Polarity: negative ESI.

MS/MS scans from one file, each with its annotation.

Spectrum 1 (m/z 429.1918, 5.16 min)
strong (>30%): 357.2069 [C22H29O4- (C2O3 lost)]
medium (5-30%): 202.0788 325.1811 [C21H25O3-] 429.1919 [C24H29O7- precursor]
Result: C24H29O7-; most likely C24H30O7 as [M-H]-. No structure assigned. Estimated probability 0.91.

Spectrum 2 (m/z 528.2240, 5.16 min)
strong (>30%): 220.0618 [C11H10NO4-] 293.0909 [C14H15NO6-•]
medium (5-30%): 165.0559 [C9H9O3-] 244.0617 [C13H10NO4-] 262.0722 [C13H12NO5-] 362.1609 [C19H24NO6-]
weak (<5%): 88.9881 [C2HO4-] 528.2278 [C28H34NO9- precursor]
Result: C28H34NO9-; most likely C28H35NO9 as [M-H]-. No structure assigned. Estimated probability 0.73.

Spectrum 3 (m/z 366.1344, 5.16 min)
strong (>30%): 175.0277 [C9H5NO3-•] 334.1092 [C20H16NO4- (CH4O lost)] 366.1350 [C21H20NO5- precursor]
medium (5-30%): 189.0438 [C10H7NO3-•] 202.0788 238.0515 [C14H8NO3-] 351.1114 [C20H17NO5-•]
Result: C21H20NO5-; most likely C21H21NO5 as [M-H]-. No structure assigned. Estimated probability 0.85.

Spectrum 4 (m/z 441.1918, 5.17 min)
strong (>30%): 397.2018 [C24H29O5- (CO2 lost)] 441.1917 [C25H29O7- precursor]
medium (5-30%): 398.2051
weak (<5%): 399.2080
Result: Ion formula C25H29O7-; adduct and structure open. Estimated probability 1.00.

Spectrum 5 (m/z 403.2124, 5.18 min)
strong (>30%): 194.0585 [C10H10O4-•] 371.1862 [C22H27O5- (CH4O lost)] 403.2125 [C23H31O6- precursor]
medium (5-30%): 150.0686 176.0478 202.0788 327.1966 [C21H27O3- (C2H4O3 lost)]
weak (<5%): 208.0741 283.2064
Result: C23H31O6-; most likely C23H32O6 as [M-H]-. No structure assigned. Estimated probability 0.98.

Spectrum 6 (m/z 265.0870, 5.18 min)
strong (>30%): 143.0503 [C10H7O-] 221.0973 [C16H13O- (CO2 lost)]
medium (5-30%): 202.0788 203.0864 [C16H11- (CH2O3 lost)] 239.1076
Result: C17H13O3-; most likely C17H14O3 as [M-H]-. No structure assigned. Estimated probability 0.99.

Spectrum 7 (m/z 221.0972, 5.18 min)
strong (>30%): 143.0503 [C10H7O- (C6H6 lost)] 221.0972 [C16H13O- precursor]
medium (5-30%): 80.9652 101.0396 [C8H5-] 115.0554 [C9H7-] 191.0867 [C15H11- (CH2O lost)] 202.0788 203.0866 [C16H11- (H2O lost)]
Result: Ion formula C16H13O-; adduct and structure open. Estimated probability 1.00.

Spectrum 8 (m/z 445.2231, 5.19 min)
strong (>30%): 401.2331 [C24H33O5- (CO2 lost)] 445.2221 [C25H33O7- precursor]
medium (5-30%): 83.0501 [C5H7O-] 123.0814 [C8H11O-] 202.0788 259.1341 [C16H19O3-] 261.1495 [C16H21O3-] 307.2071 [C22H27O-] 309.1859 [C21H25O2-] 351.1960 [C23H27O3- (C2H6O4 lost)] 357.2054 359.2229 [C22H31O4- (C3H2O3 lost)] 369.2073 [C23H29O4- (C2H4O3 lost)] 413.1964 [C24H29O6- (CH4O lost)]
Result: Ion formula C25H33O7-; adduct and structure open. Estimated probability 1.00.

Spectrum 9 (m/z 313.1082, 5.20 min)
strong (>30%): 175.0400 [C10H7O3-] 269.1183 [C17H17O3- (CO2 lost)] 313.1086 [C18H17O5- precursor]
medium (5-30%): 188.0479 [C11H8O3-•] 202.0788
weak (<5%): 172.0526 203.0354 [C11H7O4-] 203.0690 295.0968
Result: C18H17O5-; most likely C18H18O5 as [M-H]-. No structure assigned. Estimated probability 0.95.
Chance of each structure for C18H18O5 [M-H]-: 0.08 CC1CC=CCc2ccc(o2)Cc2cc(O)cc(O)c2C(=O)O1 (in silico) | 0.05 Agrimonolide, COc1ccc(CCC2Cc3cc(O)cc(O)c3C(=O)O2)cc1 | 0.87 other

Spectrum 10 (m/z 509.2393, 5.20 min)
strong (>30%): 202.0788 397.2022 [C24H29O5-] 445.2233 [C25H33O7- (CH2O2 + H2O lost)] 491.2289 [C26H35O9- (H2O lost)]
medium (5-30%): 351.1973 [C23H27O3-] 355.1909 [C22H27O4-] 413.1965 [C24H29O6- (C2H8O4 lost)]
Result: Best ion formula, uncertain: C26H37O10-. Estimated probability 0.83.

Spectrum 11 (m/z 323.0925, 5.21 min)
strong (>30%): 279.1028 [C18H15O3- (CO2 lost)] 323.0926 [C19H15O5- precursor]
medium (5-30%): 202.0788 238.0636 [C15H10O3-•] 261.0915 [C18H13O2- (CH2O3 lost)] 278.0949 [C18H14O3-•] 305.0822 [C19H13O4- (H2O lost)]
Result: C19H15O5-; most likely C19H16O5 as [M-H]-. No structure assigned. Estimated probability 0.96.

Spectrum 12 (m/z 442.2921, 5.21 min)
strong (>30%): 130.0872 [C6H12NO2-] 157.1345 [C8H17N2O-] 214.1558 [C10H20N3O2-] 442.2917 [C22H40N3O6- precursor]
medium (5-30%): 72.0454 [C3H6NO-] 73.0407 [C2H5N2O-] 201.1241 [C9H17N2O3-] 202.0788 300.1561 [C13H22N3O5-] 314.1718 [C14H24N3O5-] 398.2047
weak (<5%): 58.0299 [C2H4NO-] 110.0245 [C5H4NO2-] 129.0667 [C5H9N2O2-] 424.2817 [C22H38N3O5- (H2O lost)]
Result: Best ion formula, uncertain: C22H40N3O6-. Estimated probability 0.77.

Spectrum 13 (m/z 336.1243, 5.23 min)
strong (>30%): 336.1243 [C20H18NO4- precursor]
medium (5-30%): 173.0479 [C10H7NO2-•] 200.0352 [C11H6NO3-] 222.0559 [C14H8NO2-] 223.0638 [C14H9NO2-•] 239.0588 [C14H9NO3-•] 267.0537 [C15H9NO4-•]
weak (<5%): 202.0788 250.0510 [C15H8NO3- (C5H10O lost)] 318.1136 [C20H16NO3- (H2O lost)]
Result: C20H18NO4-; most likely C20H19NO4 as [M-H]-. No structure assigned. Estimated probability 0.97.

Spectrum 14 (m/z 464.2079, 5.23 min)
strong (>30%): 220.0618 [C11H10NO4-] 395.1378 [C22H21NO6-•] 464.2081 [C27H30NO6- precursor]
medium (5-30%): 175.0766 [C11H11O2-] 219.0539
weak (<5%): 202.0788 396.1414 446.2272
Result: C27H30NO6-; most likely C27H31NO6 as [M-H]-. No structure assigned. Estimated probability 0.81.

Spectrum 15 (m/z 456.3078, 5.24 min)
strong (>30%): 130.0872 [C6H12NO2-] 456.3072 [C23H42N3O6- precursor]
medium (5-30%): 58.0298 [C2H4NO-] 185.1656 [C10H21N2O-] 202.0788 229.1554 [C11H21N2O3-] 242.1871 [C12H24N3O2-] 328.1876 [C15H26N3O5-] 438.2967 [C23H40N3O5- (H2O lost)]
weak (<5%): 73.0406 [C2H5N2O-]
Result: Ion formula C23H42N3O6-; adduct and structure open. Estimated probability 0.99.

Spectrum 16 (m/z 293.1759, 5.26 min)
strong (>30%): 221.1546 [C14H21O2- (C3H4O2 lost)] 236.1054 [C13H16O4-•] 293.1759 [C17H25O4- precursor]
medium (5-30%): 71.0138 [C3H3O2-] 202.0788 220.1469 [C14H20O2-•]
Result: C17H25O4-; most likely C17H26O4 as [M-H]-. No structure assigned. Estimated probability 0.99.
Chance of each structure for C17H26O4 [M-H]-: 0.37 CC(C)(C)C1=CC(O)(CCC(=O)O)C=C(C(C)(C)C)C1=O | 0.04 CCOC(=O)C1=CC(O)(C(C)(C)C)C(=O)C(C(C)(C)C)=C1 | 0.04 (3,5-ditert-butyl-4-hydroxyphenyl) 3-hydroxypropanoate, CC(C)(C)c1cc(OC(=O)CCO)cc(C(C)(C)C)c1O | 0.55 other

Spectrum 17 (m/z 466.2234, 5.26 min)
strong (>30%): 220.0615 [C11H10NO4-] 397.1541 [C22H23NO6-•]
medium (5-30%): 175.0273 175.0762 [C11H11O2-] 177.0921 [C11H13O2-] 219.0537 351.1111 366.1345 [C21H20NO5-] 407.1739 422.1969 [C25H28NO5- (C2H4O lost)]
weak (<5%): 202.0788
Result: Best ion formula, uncertain: C27H32NO6-. Estimated probability 0.90.

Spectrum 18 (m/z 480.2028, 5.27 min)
strong (>30%): 175.0764 [C11H11O2-] 190.0509 [C10H8NO3-] 367.1422 [C21H21NO5-•] 411.1321 [C22H21NO7-•] 480.2026 [C27H30NO7- precursor]
medium (5-30%): 189.0430 [C10H7NO3-•] 191.0565 [C7H11O6-] 202.0788 324.0875 [C18H14NO5-] 352.1183 [C20H18NO5-] 368.1461 412.1357
weak (<5%): 298.0714
Result: Ion formula C27H30NO7-; adduct and structure open. Estimated probability 0.96.

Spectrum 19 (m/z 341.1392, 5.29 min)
strong (>30%): 109.0297 [C6H5O2-] 162.0324 [C9H6O3-•] 272.0693 [C15H12O5-•]
medium (5-30%): 163.0402 [C9H7O3-] 202.0788
Result: Ion formula C20H21O5-; adduct and structure open. Estimated probability 1.00.

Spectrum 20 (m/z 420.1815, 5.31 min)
strong (>30%): 175.0276 [C9H5NO3-•] 176.0353 [C9H6NO3-] 351.1111 [C20H17NO5-•] 420.1816 [C25H26NO5- precursor]
medium (5-30%): 202.0788
Result: C25H26NO5-; most likely C25H27NO5 as [M-H]-. No structure assigned. Estimated probability 0.94.
